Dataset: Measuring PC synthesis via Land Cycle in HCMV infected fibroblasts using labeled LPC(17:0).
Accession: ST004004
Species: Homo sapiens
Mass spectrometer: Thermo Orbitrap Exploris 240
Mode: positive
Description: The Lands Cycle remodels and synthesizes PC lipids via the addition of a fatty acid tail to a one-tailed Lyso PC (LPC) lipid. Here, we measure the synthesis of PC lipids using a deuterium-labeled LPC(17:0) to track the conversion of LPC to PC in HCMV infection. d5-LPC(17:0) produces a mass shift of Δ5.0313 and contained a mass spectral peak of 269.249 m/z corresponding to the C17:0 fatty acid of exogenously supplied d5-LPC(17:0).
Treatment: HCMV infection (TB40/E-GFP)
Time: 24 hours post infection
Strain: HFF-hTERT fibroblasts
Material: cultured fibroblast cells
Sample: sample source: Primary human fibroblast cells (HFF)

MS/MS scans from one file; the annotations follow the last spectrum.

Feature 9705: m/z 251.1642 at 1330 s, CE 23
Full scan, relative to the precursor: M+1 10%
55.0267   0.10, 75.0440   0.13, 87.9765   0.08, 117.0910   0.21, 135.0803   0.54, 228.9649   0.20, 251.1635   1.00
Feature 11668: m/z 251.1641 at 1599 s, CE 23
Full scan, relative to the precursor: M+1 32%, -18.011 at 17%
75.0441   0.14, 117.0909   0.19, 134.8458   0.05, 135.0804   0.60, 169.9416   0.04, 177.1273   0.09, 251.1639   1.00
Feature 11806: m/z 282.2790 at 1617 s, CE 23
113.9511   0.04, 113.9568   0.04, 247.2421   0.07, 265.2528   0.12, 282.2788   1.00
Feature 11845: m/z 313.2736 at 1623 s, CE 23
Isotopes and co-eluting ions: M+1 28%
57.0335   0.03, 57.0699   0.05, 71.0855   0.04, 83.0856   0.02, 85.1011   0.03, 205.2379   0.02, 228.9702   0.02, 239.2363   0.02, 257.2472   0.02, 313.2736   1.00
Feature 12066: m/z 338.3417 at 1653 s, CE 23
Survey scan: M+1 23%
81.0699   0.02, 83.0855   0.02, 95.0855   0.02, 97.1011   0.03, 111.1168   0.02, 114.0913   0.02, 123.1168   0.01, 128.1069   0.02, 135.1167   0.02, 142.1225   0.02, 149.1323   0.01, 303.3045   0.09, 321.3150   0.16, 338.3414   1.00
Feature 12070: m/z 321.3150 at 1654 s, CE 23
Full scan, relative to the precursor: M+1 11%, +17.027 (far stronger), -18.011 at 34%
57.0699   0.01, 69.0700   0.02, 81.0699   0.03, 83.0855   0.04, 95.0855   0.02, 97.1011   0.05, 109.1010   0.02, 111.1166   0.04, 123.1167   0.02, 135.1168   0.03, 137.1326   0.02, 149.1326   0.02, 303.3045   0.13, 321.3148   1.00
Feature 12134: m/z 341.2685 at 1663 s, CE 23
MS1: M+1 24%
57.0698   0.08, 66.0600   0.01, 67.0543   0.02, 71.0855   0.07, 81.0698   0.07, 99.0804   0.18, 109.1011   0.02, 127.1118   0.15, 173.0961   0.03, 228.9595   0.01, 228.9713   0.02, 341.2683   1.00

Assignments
9705 (251.1642): The ion is C15H23O3+.
Assigned peaks: m/z 251.1635 C15H23O3+ precursor; m/z 135.0803 C9H11O+; m/z 117.0910 C6H13O2+; m/z 75.0440 C3H7O2+
11668 (251.1641): The ion is C15H23O3+. (p = 1.00).
Assigned peaks: m/z 251.1639 C15H23O3+ precursor; m/z 177.1273 C12H17O+ (loss of C3H6O2); m/z 135.0804 C9H11O+; m/z 117.0909 C6H13O2+; m/z 75.0441 C3H7O2+
11806 (282.2790): The ion is C18H36NO+. May be an in-source fragment. (p = 0.99).
Assigned peaks: m/z 282.2788 C18H36NO+ precursor; m/z 265.2528 C18H33O+ (loss of NH3); m/z 247.2421 C18H31+ (loss of H2O + NH3)
11845 (313.2736): Lipid MG 16:0 (C19H38O4, [M+H-H2O]+); chains and positions are not fixed. (p = 0.97).
Assigned peaks: m/z 313.2736 C19H37O3+ precursor; m/z 257.2472 C16H33O2+ (loss of C3H4O); m/z 239.2363 C16H31O+ (loss of C3H6O2); m/z 85.1011 C6H13+; m/z 83.0856 C6H11+; m/z 71.0855 C5H11+; m/z 57.0699 C4H9+; m/z 57.0335 C3H5O+
12066 (338.3417): Ion C22H44NO+, likely [M+H]+ of C22H43NO; structure open. Class: Fatty Acyls. (p = 1.00).
Assigned peaks: m/z 338.3414 C22H44NO+ precursor; m/z 321.3150 C22H41O+ (loss of NH3); m/z 303.3045 C22H39+ (loss of H2O + NH3); m/z 149.1323 C11H17+; m/z 142.1225 C8H16NO+; m/z 135.1167 C10H15+; m/z 128.1069 C7H14NO+; m/z 123.1168 C9H15+; m/z 114.0913 C6H12NO+; m/z 111.1168 C8H15+; m/z 97.1011 C7H13+; m/z 95.0855 C7H11+; m/z 83.0855 C6H11+; m/z 81.0699 C6H9+
12070 (321.3150): The ion is C22H41O+. Class: Fatty Acyls.
Assigned peaks: m/z 321.3148 C22H41O+ precursor; m/z 303.3045 C22H39+ (loss of H2O); m/z 149.1326 C11H17+; m/z 137.1326 C10H17+; m/z 135.1168 C10H15+; m/z 123.1167 C9H15+; m/z 111.1166 C8H15+; m/z 109.1010 C8H13+; m/z 97.1011 C7H13+; m/z 95.0855 C7H11+; m/z 83.0855 C6H11+; m/z 81.0699 C6H9+; m/z 69.0700 C5H9+; m/z 57.0699 C4H9+
12134 (341.2685): The ion is C20H37O4+.
Assigned peaks: m/z 341.2683 C20H37O4+ precursor; m/z 173.0961 C12H13O+; m/z 127.1118 C8H15O+; m/z 109.1011 C8H13+; m/z 99.0804 C6H11O+; m/z 81.0698 C6H9+; m/z 71.0855 C5H11+; m/z 67.0543 C5H7+; m/z 57.0698 C4H9+
